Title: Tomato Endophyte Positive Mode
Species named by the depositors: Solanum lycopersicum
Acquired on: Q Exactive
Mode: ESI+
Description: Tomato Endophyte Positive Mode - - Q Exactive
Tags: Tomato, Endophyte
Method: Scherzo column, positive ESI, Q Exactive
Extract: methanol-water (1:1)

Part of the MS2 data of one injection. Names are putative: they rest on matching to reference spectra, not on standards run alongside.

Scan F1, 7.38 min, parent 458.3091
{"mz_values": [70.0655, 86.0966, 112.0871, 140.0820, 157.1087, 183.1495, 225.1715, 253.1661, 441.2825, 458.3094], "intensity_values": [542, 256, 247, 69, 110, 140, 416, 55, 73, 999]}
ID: Ion C20H40N7O5+, likely [M+H]+ of C20H39N7O5; structure open.
Assigned peaks: 70.0655 = C4H8N+; 86.0966 = C5H12N+; 112.0871 = C5H10N3+; 140.0820 = C6H10N3O+; 157.1087 = C6H13N4O+; 183.1495 = C10H19N2O+; 225.1715 = C11H21N4O+; 253.1661 = C12H21N4O2+; 441.2825 = C20H37N6O5+; 458.3094 = C20H40N7O5+ precursor

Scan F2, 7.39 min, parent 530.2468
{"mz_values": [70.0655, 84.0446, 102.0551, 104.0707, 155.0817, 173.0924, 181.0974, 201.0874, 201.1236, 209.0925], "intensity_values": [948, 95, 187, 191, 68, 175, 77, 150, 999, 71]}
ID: Ion C22H36N5O10+, likely [M+H]+ of C22H35N5O10; structure open.
Assigned peaks: 70.0655 = C4H8N+; 84.0446 = C4H6NO+; 102.0551 = C4H8NO2+; 104.0707 = C4H10NO2+; 155.0817 = C7H11N2O2+; 173.0924 = C7H13N2O3+; 181.0974 = C9H13N2O2+; 201.0874 = C8H13N2O4+; 201.1236 = C9H17N2O3+; 209.0925 = C10H13N2O3+

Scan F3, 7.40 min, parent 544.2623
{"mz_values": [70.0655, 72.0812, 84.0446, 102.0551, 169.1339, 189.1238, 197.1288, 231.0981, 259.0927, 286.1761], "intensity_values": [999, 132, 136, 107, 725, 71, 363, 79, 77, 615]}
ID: Ion C23H38N5O10+, likely [M+H]+ of C23H37N5O10; structure open.
Assigned peaks: 70.0655 = C4H8N+; 72.0812 = C4H10N+; 84.0446 = C4H6NO+; 102.0551 = C4H8NO2+; 169.1339 = C9H17N2O+; 189.1238 = C8H17N2O3+; 197.1288 = C10H17N2O2+; 231.0981 = C9H15N2O5+; 259.0927 = C10H15N2O6+; 286.1761 = C13H24N3O4+
Candidates for C23H37N5O10 [M+H]+, with the chance of each: 0.12 CC(NC(=O)C(NC(=O)C1CCCN1C(=O)C(CCC(=O)O)NC(=O)C(N)CCC(=O)O)C(C)C)C(=O)O (in silico); 0.88 other

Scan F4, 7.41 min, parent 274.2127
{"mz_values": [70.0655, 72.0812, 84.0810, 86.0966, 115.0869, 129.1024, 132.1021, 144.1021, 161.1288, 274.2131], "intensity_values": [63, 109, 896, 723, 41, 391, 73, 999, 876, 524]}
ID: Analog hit: isoleucyl-lysine | CCC(C)C(N)C(=O)NC(CCCCN)C(=O)O | [M+H]+ | delta +14.0157 | +CH2. 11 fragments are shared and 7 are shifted. So [M+H]+ of C13H27N3O3. Probably one more CH2 (methylated form or homolog); the site is not known. Treat the relationship as a lead only.
Assigned peaks: 70.0655 = C4H8N+; 72.0812 = C4H10N+; 84.0810 = C5H10N+; 86.0966 = C5H12N+; 115.0869 = C5H11N2O+; 129.1024 = C6H13N2O+; 132.1021 = C6H14NO2+; 144.1021 = C7H14NO2+; 161.1288 = C7H17N2O2+; 274.2131 = C13H28N3O3+ precursor

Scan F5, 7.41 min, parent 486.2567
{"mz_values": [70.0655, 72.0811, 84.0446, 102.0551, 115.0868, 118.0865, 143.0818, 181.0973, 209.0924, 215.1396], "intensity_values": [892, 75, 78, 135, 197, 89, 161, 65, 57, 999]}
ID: Ion C21H36N5O8+, likely [M+H]+ of C21H35N5O8; structure open.
Assigned peaks: 70.0655 = C4H8N+; 72.0811 = C4H10N+; 84.0446 = C4H6NO+; 102.0551 = C4H8NO2+; 115.0868 = C5H11N2O+; 118.0865 = C5H12NO2+; 143.0818 = C6H11N2O2+; 181.0973 = C9H13N2O2+; 209.0924 = C10H13N2O3+; 215.1396 = C10H19N2O3+
Candidates for C21H35N5O8 [M+H]+, with the chance of each: 0.17 CC(N)C(=O)NC(C)C(=O)NC(CCC(=O)O)C(=O)N1CCCC1C(=O)NC(C(=O)O)C(C)C (in silico); 0.83 other

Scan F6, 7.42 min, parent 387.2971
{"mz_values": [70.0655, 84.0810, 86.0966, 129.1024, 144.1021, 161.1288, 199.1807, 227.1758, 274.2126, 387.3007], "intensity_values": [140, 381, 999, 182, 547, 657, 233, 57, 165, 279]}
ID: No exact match. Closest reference: isoleucylisoleucyllysine, CCC(C)C(N)C(=O)NC(C(=O)NC(CCCCN)C(=O)O)C(C)CC ([M+H]+ 373.2809), shifted by +14.0157 (+CH2). (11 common, 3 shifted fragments) Likely C19H38N4O4, observed as [M+H]+. Reads as one more CH2 (methylated form or homolog).
Assigned peaks: 70.0655 = C4H8N+; 84.0810 = C5H10N+; 86.0966 = C5H12N+; 129.1024 = C6H13N2O+; 144.1021 = C7H14NO2+; 161.1288 = C7H17N2O2+; 199.1807 = C11H23N2O+; 227.1758 = C12H23N2O2+; 274.2126 = C13H28N3O3+; 387.3007 = C19H39N4O4+ precursor

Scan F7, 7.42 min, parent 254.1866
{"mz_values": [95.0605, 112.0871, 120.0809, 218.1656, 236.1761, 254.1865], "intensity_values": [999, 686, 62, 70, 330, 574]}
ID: The ion is C13H24N3O2+. Likely class: Fatty Acyls.
Assigned peaks: 95.0605 = C5H7N2+; 112.0871 = C5H10N3+; 120.0809 = C8H10N+; 218.1656 = C13H20N3+; 236.1761 = C13H22N3O+; 254.1865 = C13H24N3O2+ precursor

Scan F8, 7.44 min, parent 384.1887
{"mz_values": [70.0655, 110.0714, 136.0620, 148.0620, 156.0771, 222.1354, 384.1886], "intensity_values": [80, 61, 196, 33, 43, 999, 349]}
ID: Ion C16H26N5O6+, likely [M+H]+ of C16H25N5O6; structure open.
Assigned peaks: 70.0655 = C4H8N+; 110.0714 = C5H8N3+; 136.0620 = C5H6N5+; 156.0771 = C6H10N3O2+; 222.1354 = C10H16N5O+; 384.1886 = C16H26N5O6+ precursor
Candidates for C16H25N5O6 [M+H]+, with the chance of each: 0.22 Dihydrozeatin O-Glucoside, CC(CCNc1ncnc2[nH]cnc12)COC1OC(CO)C(O)C(O)C1O; 0.20 Dihydrozeatin-9-glucoside, CC(CO)CCNc1ncnc2c1ncn2C1OC(CO)C(O)C(O)C1O; 0.19 dihydrozeatin-7-N-glucose, CC(CO)CCNc1ncnc2ncn(C3OC(CO)C(O)C(O)C3O)c12; 0.39 other

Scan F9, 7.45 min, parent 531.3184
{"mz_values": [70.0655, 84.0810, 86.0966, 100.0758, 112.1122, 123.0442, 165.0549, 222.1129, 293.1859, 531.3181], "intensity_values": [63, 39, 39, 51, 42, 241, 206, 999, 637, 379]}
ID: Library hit: Kukoamine A; C28H42N4O6; [M+H]+; O=C(CCc1ccc(O)c(O)c1)NCCCNCCCCNCCCNC(=O)CCc1ccc(O)c(O)c1. Ambiguous: Kukoamine B (NCCCN(CCCCNCCCNC(=O)CCc1ccc(O)c(O)c1)C(=O)CCc1ccc(O)c(O)c1) fits too.
Assigned peaks: 84.0810 = C5H10N+; 100.0758 = C5H10NO+; 112.1122 = C7H14N+; 123.0442 = C7H7O2+; 165.0549 = C9H9O3+; 222.1129 = C12H16NO3+; 293.1859 = C16H25N2O3+; 531.3181 = C28H43N4O6+ precursor

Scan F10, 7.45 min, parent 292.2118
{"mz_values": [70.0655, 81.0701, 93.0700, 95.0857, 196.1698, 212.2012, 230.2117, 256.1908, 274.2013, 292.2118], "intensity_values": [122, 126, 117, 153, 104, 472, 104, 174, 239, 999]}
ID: Ion formula probably C14H30NO5+. This ion alone may not settle the call.
Assigned peaks: 70.0655 = C4H8N+; 81.0701 = C6H9+; 93.0700 = C7H9+; 95.0857 = C7H11+; 196.1698 = C12H22NO+; 212.2012 = C13H26NO+; 230.2117 = C13H28NO2+; 256.1908 = C14H26NO3+; 274.2013 = C14H28NO4+; 292.2118 = C14H30NO5+ precursor

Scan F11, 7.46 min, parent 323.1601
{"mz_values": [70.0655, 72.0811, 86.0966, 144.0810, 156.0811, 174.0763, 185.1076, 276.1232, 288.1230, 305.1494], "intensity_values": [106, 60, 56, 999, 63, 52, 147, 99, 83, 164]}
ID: Ion C16H23N2O5+, likely [M+H]+ of C16H22N2O5; structure open.
Assigned peaks: 70.0655 = C4H8N+; 72.0811 = C4H10N+; 86.0966 = C5H12N+; 144.0810 = C10H10N+; 156.0811 = C11H10N+; 174.0763 = C7H12NO4+; 185.1076 = C12H13N2+; 276.1232 = C15H18NO4+; 288.1230 = C16H18NO4+; 305.1494 = C16H21N2O4+

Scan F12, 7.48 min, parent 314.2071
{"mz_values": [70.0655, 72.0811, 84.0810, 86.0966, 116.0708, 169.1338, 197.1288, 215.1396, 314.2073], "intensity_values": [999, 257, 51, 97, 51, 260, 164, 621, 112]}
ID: Ion C15H28N3O4+, likely [M+H]+ of C15H27N3O4; structure open. Likely class: Carboxylic acids and derivatives.
Assigned peaks: 70.0655 = C4H8N+; 72.0811 = C4H10N+; 84.0810 = C5H10N+; 86.0966 = C5H12N+; 116.0708 = C5H10NO2+; 169.1338 = C9H17N2O+; 197.1288 = C10H17N2O2+; 215.1396 = C10H19N2O3+; 314.2073 = C15H28N3O4+ precursor
Candidates for C15H27N3O4 [M+H]+, with the chance of each: 0.22 Val-Pro-Val, CC(C)C(N)C(=O)N1CCCC1C(=O)NC(C(=O)O)C(C)C; 0.08 Pro-Val-Val, CC(C)C(NC(=O)C(NC(=O)C1CCCN1)C(C)C)C(=O)O; 0.06 Val-Val-Pro, CC(C)C(N)C(=O)NC(C(=O)N1CCCC1C(=O)O)C(C)C; 0.64 other

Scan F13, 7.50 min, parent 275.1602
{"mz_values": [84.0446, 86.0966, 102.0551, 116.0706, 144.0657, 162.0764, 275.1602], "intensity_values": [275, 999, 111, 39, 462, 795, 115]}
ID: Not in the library, but it fragments like Leu-Glu (CC(C)CC(N)C(=O)NC(CCC(=O)O)C(=O)O) offset by +14.0157 = +CH2. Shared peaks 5, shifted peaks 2. Ion C12H23N2O5+, neutral C12H22N2O5. Likely change: one more CH2 (methylated form or homolog). The scaffold is a hypothesis.
Assigned peaks: 84.0446 = C4H6NO+; 86.0966 = C5H12N+; 102.0551 = C4H8NO2+; 116.0706 = C5H10NO2+; 144.0657 = C6H10NO3+; 162.0764 = C6H12NO4+; 275.1602 = C12H23N2O5+ precursor

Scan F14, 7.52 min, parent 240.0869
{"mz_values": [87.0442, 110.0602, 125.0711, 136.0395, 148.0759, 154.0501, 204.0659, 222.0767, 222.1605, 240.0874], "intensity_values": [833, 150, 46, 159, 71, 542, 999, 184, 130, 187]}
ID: Ion C11H14NO5+, likely [M+H]+ of C11H13NO5; structure open. Likely class: Carboxylic acids and derivatives.
Assigned peaks: 87.0442 = C4H7O2+; 110.0602 = C6H8NO+; 136.0395 = C7H6NO2+; 148.0759 = C9H10NO+; 154.0501 = C7H8NO3+; 204.0659 = C11H10NO3+; 222.0767 = C11H12NO4+; 240.0874 = C11H14NO5+ precursor
Candidates for C11H13NO5 [M+H]+, with the chance of each: 0.13 O=C(O)CCCNc1cc(C(=O)O)ccc1O (in silico); 0.04 Nc1ccc(C(=O)O)cc1OCCCC(=O)O (in silico); 0.83 other

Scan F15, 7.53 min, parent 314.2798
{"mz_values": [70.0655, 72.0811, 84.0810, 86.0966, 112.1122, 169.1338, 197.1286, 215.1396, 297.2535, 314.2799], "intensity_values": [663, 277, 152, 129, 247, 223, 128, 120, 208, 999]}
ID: Ion C17H36N3O2+, likely [M+H]+ of C17H35N3O2; structure open.
Assigned peaks: 70.0655 = C4H8N+; 72.0811 = C4H10N+; 84.0810 = C5H10N+; 86.0966 = C5H12N+; 112.1122 = C7H14N+; 169.1338 = C9H17N2O+; 297.2535 = C17H33N2O2+; 314.2799 = C17H36N3O2+ precursor

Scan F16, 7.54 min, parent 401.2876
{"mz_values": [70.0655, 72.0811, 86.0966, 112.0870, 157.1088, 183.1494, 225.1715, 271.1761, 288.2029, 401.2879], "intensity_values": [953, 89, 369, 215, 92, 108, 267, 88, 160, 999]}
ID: Ion C18H37N6O4+, likely [M+H]+ of C18H36N6O4; structure open. Likely class: Polypeptides.
Assigned peaks: 70.0655 = C4H8N+; 72.0811 = C4H10N+; 86.0966 = C5H12N+; 112.0870 = C5H10N3+; 157.1088 = C6H13N4O+; 183.1494 = C10H19N2O+; 225.1715 = C11H21N4O+; 271.1761 = C12H23N4O3+; 288.2029 = C12H26N5O3+; 401.2879 = C18H37N6O4+ precursor
Candidates for C18H36N6O4 [M+H]+, with the chance of each: 0.08 Arg-Ile-Ile, CCC(C)C(NC(=O)C(NC(=O)C(N)CCCN=C(N)N)C(C)CC)C(=O)O; 0.04 Arg-Ile-Leu, CCC(C)C(NC(=O)C(N)CCCN=C(N)N)C(=O)NC(CC(C)C)C(=O)O; 0.04 Arg-Leu-Ile, CCC(C)C(NC(=O)C(CC(C)C)NC(=O)C(N)CCCN=C(N)N)C(=O)O; 0.84 other

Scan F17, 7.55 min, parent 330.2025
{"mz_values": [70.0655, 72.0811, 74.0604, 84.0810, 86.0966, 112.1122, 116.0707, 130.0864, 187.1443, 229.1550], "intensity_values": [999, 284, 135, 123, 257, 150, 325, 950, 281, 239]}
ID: Ion C15H28N3O5+, likely [M+H]+ of C15H27N3O5; structure open.
Assigned peaks: 70.0655 = C4H8N+; 72.0811 = C4H10N+; 74.0604 = C3H8NO+; 84.0810 = C5H10N+; 86.0966 = C5H12N+; 112.1122 = C7H14N+; 116.0707 = C5H10NO2+; 130.0864 = C6H12NO2+; 187.1443 = C9H19N2O2+; 229.1550 = C11H21N2O3+

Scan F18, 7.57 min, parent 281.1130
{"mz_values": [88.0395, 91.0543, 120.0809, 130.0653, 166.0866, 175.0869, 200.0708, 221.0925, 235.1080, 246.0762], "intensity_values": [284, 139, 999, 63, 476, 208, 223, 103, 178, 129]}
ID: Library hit: Asp-Phe; C13H16N2O5; [M+H]+; NC(CC(=O)O)C(O)=NC(Cc1ccccc1)C(=O)O.
Assigned peaks: 88.0395 = C3H6NO2+; 91.0543 = C7H7+ benzyl/tropylium; 120.0809 = C8H10N+ phenylalanine immonium; 130.0653 = C9H8N+; 166.0866 = C9H12NO2+; 175.0869 = C10H11N2O+; 200.0708 = C12H10NO2+; 221.0925 = C11H13N2O3+; 235.1080 = C12H15N2O3+; 246.0762 = C13H12NO4+

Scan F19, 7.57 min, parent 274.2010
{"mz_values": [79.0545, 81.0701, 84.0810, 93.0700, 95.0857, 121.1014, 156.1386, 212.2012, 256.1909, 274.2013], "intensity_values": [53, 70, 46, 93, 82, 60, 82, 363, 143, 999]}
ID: Ion C14H28NO4+, likely [M+H]+ of C14H27NO4; structure open.
Assigned peaks: 79.0545 = C6H7+; 81.0701 = C6H9+; 84.0810 = C5H10N+; 93.0700 = C7H9+; 95.0857 = C7H11+; 121.1014 = C9H13+; 156.1386 = C9H18NO+; 212.2012 = C13H26NO+; 256.1909 = C14H26NO3+; 274.2013 = C14H28NO4+ precursor
Candidates for C14H27NO4 [M+H]+, with the chance of each: 0.15 CC1NC(CCCCCC(O)CC(=O)O)CCC1O (in silico); 0.85 other

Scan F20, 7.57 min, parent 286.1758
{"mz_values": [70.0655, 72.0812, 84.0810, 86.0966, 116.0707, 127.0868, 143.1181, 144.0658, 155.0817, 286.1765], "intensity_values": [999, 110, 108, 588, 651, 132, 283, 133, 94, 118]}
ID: Ion C13H24N3O4+, likely [M+H]+ of C13H23N3O4; structure open.
Assigned peaks: 70.0655 = C4H8N+; 72.0812 = C4H10N+; 84.0810 = C5H10N+; 86.0966 = C5H12N+; 116.0707 = C5H10NO2+; 127.0868 = C6H11N2O+; 143.1181 = C7H15N2O+; 144.0658 = C6H10NO3+; 155.0817 = C7H11N2O2+; 286.1765 = C13H24N3O4+ precursor
Candidates for C13H23N3O4 [M+H]+, with the chance of each: 0.15 Gly-Pro-Ile, CCC(C)C(NC(=O)C1CCCN1C(=O)CN)C(=O)O; 0.10 Gly-Pro-Leu, CC(C)CC(NC(=O)C1CCCN1C(=O)CN)C(=O)O; 0.75 other

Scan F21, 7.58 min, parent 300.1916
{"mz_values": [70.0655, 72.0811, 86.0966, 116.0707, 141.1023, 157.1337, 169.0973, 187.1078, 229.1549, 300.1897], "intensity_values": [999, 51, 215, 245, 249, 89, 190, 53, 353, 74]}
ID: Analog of diprotin A (CCC(C)C(N)C(=O)N1CCCC1C(=O)NC(C(=O)O)C(C)CC); mass difference -42.0470, -C3H6. 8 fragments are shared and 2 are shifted. Likely C14H25N3O4, observed as [M+H]+. The formula is firmer than the structure.
Assigned peaks: 70.0655 = C4H8N+; 72.0811 = C4H10N+; 86.0966 = C5H12N+; 116.0707 = C5H10NO2+; 141.1023 = C7H13N2O+; 169.0973 = C8H13N2O2+; 187.1078 = C8H15N2O3+; 229.1549 = C11H21N2O3+; 300.1897 = C14H26N3O4+ precursor

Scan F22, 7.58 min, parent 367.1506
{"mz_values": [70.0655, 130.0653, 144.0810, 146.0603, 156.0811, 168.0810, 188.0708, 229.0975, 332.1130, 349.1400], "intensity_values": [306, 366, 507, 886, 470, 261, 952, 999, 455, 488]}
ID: Level 3: C17H22N2O7 | [M+H]+ | 1-beta-D-Glucopyranosyl-L-tryptophan or isomer | NC(Cc1cn(C2OC(CO)C(O)C(O)C2O)c2ccccc12)C(=O)O.
Assigned peaks: 130.0653 = C9H8N+; 144.0810 = C10H10N+; 146.0603 = C9H8NO+; 156.0811 = C11H10N+; 168.0810 = C12H10N+; 188.0708 = C11H10NO2+; 229.0975 = C13H13N2O2+; 332.1130 = C17H18NO6+

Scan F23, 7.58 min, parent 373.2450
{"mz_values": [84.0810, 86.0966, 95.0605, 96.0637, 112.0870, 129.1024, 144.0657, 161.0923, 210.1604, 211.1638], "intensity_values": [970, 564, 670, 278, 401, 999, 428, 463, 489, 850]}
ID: Ion C17H33N4O5+, likely [M+H]+ of C17H32N4O5; structure open.
Assigned peaks: 84.0810 = C5H10N+; 86.0966 = C5H12N+; 95.0605 = C5H7N2+; 112.0870 = C5H10N3+; 129.1024 = C6H13N2O+; 144.0657 = C6H10NO3+; 161.0923 = C6H13N2O3+; 210.1604 = C11H20N3O+

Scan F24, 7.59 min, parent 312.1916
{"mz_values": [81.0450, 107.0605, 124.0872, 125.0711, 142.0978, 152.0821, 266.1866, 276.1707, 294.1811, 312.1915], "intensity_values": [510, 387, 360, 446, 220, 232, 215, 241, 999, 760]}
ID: Ion C15H26N3O4+, likely [M+H]+ of C15H25N3O4; structure open.
Assigned peaks: 81.0450 = C4H5N2+; 107.0605 = C6H7N2+; 124.0872 = C6H10N3+; 125.0711 = C6H9N2O+; 142.0978 = C6H12N3O+; 152.0821 = C7H10N3O+; 266.1866 = C14H24N3O2+; 276.1707 = C15H22N3O2+; 294.1811 = C15H24N3O3+; 312.1915 = C15H26N3O4+ precursor
Candidates for C15H25N3O4 [M+H]+, with the chance of each: 0.22 O=C(O)CCCCCCCC(=O)NC(CO)Cc1cnc[nH]1 (in silico); 0.78 other

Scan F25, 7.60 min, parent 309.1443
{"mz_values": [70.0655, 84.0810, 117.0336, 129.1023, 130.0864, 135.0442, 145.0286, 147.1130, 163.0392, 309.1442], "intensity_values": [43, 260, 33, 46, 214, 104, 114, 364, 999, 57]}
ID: C15H20N2O5, [M+H]+: Caffeoyl lysine or an isomer (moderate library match). NC(CCCCNC(=O)C=Cc1ccc(O)c(O)c1)C(=O)O.
Assigned peaks: 70.0655 = C4H8N+; 84.0810 = C5H10N+; 117.0336 = C8H5O+; 129.1023 = C6H13N2O+; 130.0864 = C6H12NO2+; 135.0442 = C8H7O2+; 145.0286 = C9H5O2+; 147.1130 = C6H15N2O2+; 163.0392 = C9H7O3+; 309.1442 = C15H21N2O5+ precursor

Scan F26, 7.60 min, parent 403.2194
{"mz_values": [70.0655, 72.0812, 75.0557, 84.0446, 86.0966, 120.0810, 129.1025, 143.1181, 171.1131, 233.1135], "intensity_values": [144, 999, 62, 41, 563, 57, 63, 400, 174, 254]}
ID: Ion C17H31N4O7+, likely [M+H]+ of C17H30N4O7; structure open.
Assigned peaks: 70.0655 = C4H8N+; 72.0812 = C4H10N+; 75.0557 = C2H7N2O+; 84.0446 = C4H6NO+; 86.0966 = C5H12N+; 120.0810 = C8H10N+; 129.1025 = C6H13N2O+; 143.1181 = C7H15N2O+; 171.1131 = C8H15N2O2+; 233.1135 = C9H17N2O5+
Candidates for C17H30N4O7 [M+H]+, with the chance of each: 0.07 CC(C)CC(NC(=O)CN)C(=O)NC(C(=O)NC(CC(=O)O)C(=O)O)C(C)C (in silico); 0.04 CCC(C)C(NC(=O)CN)C(=O)NC(C(=O)NC(CC(=O)O)C(=O)O)C(C)C (in silico); 0.89 other

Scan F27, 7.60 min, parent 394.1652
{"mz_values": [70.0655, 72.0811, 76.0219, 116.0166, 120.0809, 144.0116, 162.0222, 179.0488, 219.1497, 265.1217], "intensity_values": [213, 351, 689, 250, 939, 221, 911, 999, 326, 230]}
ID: Ion C15H28N3O7S+, likely [M+H]+ of C15H27N3O7S; structure open.
Assigned peaks: 70.0655 = C4H8N+; 72.0811 = C4H10N+; 76.0219 = C2H6NS+; 116.0166 = C4H6NOS+; 120.0809 = C8H10N+; 144.0116 = C5H6NO2S+; 162.0222 = C5H8NO3S+; 219.1497 = C13H19N2O+; 265.1217 = C10H21N2O4S+
Candidates for C15H27N3O7S [M+H]+, with the chance of each: 0.14 CC(C)(CCO)SCC(NC(=O)CCC(N)C(=O)O)C(=O)NCC(=O)O; 0.86 other

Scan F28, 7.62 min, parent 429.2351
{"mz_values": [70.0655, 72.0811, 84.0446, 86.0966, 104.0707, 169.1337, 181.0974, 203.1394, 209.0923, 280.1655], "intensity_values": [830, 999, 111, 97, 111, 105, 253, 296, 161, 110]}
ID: Ion C19H33N4O7+, likely [M+H]+ of C19H32N4O7; structure open.
Assigned peaks: 70.0655 = C4H8N+; 72.0811 = C4H10N+; 84.0446 = C4H6NO+; 86.0966 = C5H12N+; 104.0707 = C4H10NO2+; 169.1337 = C9H17N2O+; 181.0974 = C9H13N2O2+; 203.1394 = C9H19N2O3+; 209.0923 = C10H13N2O3+; 280.1655 = C14H22N3O3+

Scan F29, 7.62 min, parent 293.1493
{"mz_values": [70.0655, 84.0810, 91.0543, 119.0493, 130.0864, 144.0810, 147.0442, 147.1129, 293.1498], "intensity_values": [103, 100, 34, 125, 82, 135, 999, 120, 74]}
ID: Ion C15H21N2O4+, likely [M+H]+ of C15H20N2O4; structure open.
Assigned peaks: 70.0655 = C4H8N+; 84.0810 = C5H10N+; 119.0493 = C8H7O+; 130.0864 = C6H12NO2+; 144.0810 = C10H10N+; 147.0442 = C9H7O2+; 147.1129 = C6H15N2O2+; 293.1498 = C15H21N2O4+ precursor

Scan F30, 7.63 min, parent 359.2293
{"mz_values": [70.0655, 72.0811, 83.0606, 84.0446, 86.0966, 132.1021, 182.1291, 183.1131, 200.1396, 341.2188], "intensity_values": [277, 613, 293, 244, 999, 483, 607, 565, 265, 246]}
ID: Ion C16H31N4O5+, likely [M+H]+ of C16H30N4O5; structure open.
Assigned peaks: 70.0655 = C4H8N+; 72.0811 = C4H10N+; 83.0606 = C4H7N2+; 84.0446 = C4H6NO+; 86.0966 = C5H12N+; 132.1021 = C6H14NO2+; 182.1291 = C9H16N3O+; 183.1131 = C9H15N2O2+; 200.1396 = C9H18N3O2+; 341.2188 = C16H29N4O4+

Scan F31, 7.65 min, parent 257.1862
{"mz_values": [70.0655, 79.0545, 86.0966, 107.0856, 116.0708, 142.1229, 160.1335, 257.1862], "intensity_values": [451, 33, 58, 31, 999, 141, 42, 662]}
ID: Ion C13H25N2O3+, likely [M+H]+ of C13H24N2O3; structure open.
Assigned peaks: 70.0655 = C4H8N+; 86.0966 = C5H12N+; 116.0708 = C5H10NO2+; 142.1229 = C8H16NO+; 160.1335 = C8H18NO2+; 257.1862 = C13H25N2O3+ precursor
Candidates for C13H24N2O3 [M+H]+, with the chance of each: 0.22 NCCCCCCCC(=O)N1CCCC1C(=O)O (in silico); 0.78 other

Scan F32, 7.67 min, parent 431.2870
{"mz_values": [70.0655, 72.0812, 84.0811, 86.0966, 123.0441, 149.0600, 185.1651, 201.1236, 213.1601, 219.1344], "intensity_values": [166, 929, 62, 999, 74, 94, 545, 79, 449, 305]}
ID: Ion C20H39N4O6+, likely [M+H]+ of C20H38N4O6; structure open.
Assigned peaks: 70.0655 = C4H8N+; 72.0812 = C4H10N+; 84.0811 = C5H10N+; 86.0966 = C5H12N+; 123.0441 = C7H7O2+; 149.0600 = C9H9O2+; 185.1651 = C10H21N2O+; 201.1236 = C9H17N2O3+; 213.1601 = C11H21N2O2+; 219.1344 = C9H19N2O4+

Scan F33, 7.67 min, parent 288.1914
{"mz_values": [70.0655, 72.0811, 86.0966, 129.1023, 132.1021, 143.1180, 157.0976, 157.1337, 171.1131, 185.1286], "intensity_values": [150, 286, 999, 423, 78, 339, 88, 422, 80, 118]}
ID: Ion C13H26N3O4+, likely [M+H]+ of C13H25N3O4; structure open.
Assigned peaks: 70.0655 = C4H8N+; 72.0811 = C4H10N+; 86.0966 = C5H12N+; 129.1023 = C6H13N2O+; 132.1021 = C6H14NO2+; 143.1180 = C7H15N2O+; 157.0976 = C7H13N2O2+; 157.1337 = C8H17N2O+; 171.1131 = C8H15N2O2+; 185.1286 = C9H17N2O2+
Candidates for C13H25N3O4 [M+H]+, with the chance of each: 0.23 Gly-Ile-Val, CCC(C)C(NC(=O)CN)C(=O)NC(C(=O)O)C(C)C; 0.07 Gly-Leu-Val, CC(C)CC(NC(=O)CN)C(=O)NC(C(=O)O)C(C)C; 0.70 other

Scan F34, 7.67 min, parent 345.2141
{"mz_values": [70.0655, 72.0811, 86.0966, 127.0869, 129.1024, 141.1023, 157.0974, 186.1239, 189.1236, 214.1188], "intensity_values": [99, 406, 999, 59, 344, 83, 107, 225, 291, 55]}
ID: Ion C15H29N4O5+, likely [M+H]+ of C15H28N4O5; structure open.
Assigned peaks: 70.0655 = C4H8N+; 72.0811 = C4H10N+; 86.0966 = C5H12N+; 127.0869 = C6H11N2O+; 129.1024 = C6H13N2O+; 141.1023 = C7H13N2O+; 157.0974 = C7H13N2O2+; 186.1239 = C8H16N3O2+; 189.1236 = C8H17N2O3+; 214.1188 = C9H16N3O3+

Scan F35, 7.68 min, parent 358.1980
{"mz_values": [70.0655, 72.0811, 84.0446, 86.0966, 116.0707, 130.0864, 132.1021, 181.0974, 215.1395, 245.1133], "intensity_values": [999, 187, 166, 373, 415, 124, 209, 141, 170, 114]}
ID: Ion C16H28N3O6+, likely [M+H]+ of C16H27N3O6; structure open.
Assigned peaks: 70.0655 = C4H8N+; 72.0811 = C4H10N+; 84.0446 = C4H6NO+; 86.0966 = C5H12N+; 116.0707 = C5H10NO2+; 130.0864 = C6H12NO2+; 132.1021 = C6H14NO2+; 181.0974 = C9H13N2O2+; 215.1395 = C10H19N2O3+; 245.1133 = C10H17N2O5+
Candidates for C16H27N3O6 [M+H]+, with the chance of each: 0.15 Glu-Pro-Ile, CCC(C)C(NC(=O)C1CCCN1C(=O)C(N)CCC(=O)O)C(=O)O; 0.08 Glu-Pro-Leu, CC(C)CC(NC(=O)C1CCCN1C(=O)C(N)CCC(=O)O)C(=O)O; 0.06 Glu-Ile-Pro, CCC(C)C(NC(=O)C(N)CCC(=O)O)C(=O)N1CCCC1C(=O)O; 0.71 other

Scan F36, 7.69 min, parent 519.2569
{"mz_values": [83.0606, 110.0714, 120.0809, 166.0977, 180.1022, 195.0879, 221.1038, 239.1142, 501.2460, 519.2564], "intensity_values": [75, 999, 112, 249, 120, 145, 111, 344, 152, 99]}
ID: Ion C24H35N6O7+, likely [M+H]+ of C24H34N6O7; structure open. Likely class: Polypeptides.
Assigned peaks: 83.0606 = C4H7N2+; 110.0714 = C5H8N3+; 120.0809 = C8H10N+; 166.0977 = C8H12N3O+; 180.1022 = C10H14NO2+; 195.0879 = C8H11N4O2+; 221.1038 = C10H13N4O2+; 239.1142 = C10H15N4O3+; 501.2460 = C24H33N6O6+; 519.2564 = C24H35N6O7+ precursor
Candidates for C24H34N6O7 [M+H]+, with the chance of each: 0.21 COC(=O)C(Cc1ccccc1)NC(=O)C(NC(=O)C(NC(=O)C(N)Cc1cnc[nH]1)C(C)O)C(C)O (in silico); 0.79 other

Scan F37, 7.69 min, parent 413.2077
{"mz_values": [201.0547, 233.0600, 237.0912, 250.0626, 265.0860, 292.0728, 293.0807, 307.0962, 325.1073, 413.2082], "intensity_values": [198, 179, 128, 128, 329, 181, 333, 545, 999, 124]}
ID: Ion C23H29N2O5+, likely [M+H]+ of C23H28N2O5; structure open.
Assigned peaks: 201.0547 = C12H9O3+; 237.0912 = C16H13O2+; 250.0626 = C16H10O3+•; 265.0860 = C17H13O3+; 325.1073 = C19H17O5+; 413.2082 = C23H29N2O5+ precursor

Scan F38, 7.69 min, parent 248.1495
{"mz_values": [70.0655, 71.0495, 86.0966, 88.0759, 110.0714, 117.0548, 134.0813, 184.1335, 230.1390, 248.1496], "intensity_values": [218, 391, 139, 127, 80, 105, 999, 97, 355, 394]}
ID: Ion C11H22NO5+, likely [M+H]+ of C11H21NO5; structure open.
Assigned peaks: 70.0655 = C4H8N+; 71.0495 = C4H7O+; 86.0966 = C5H12N+; 88.0759 = C4H10NO+; 117.0548 = C5H9O3+; 134.0813 = C5H12NO3+; 184.1335 = C10H18NO2+; 230.1390 = C11H20NO4+; 248.1496 = C11H22NO5+ precursor
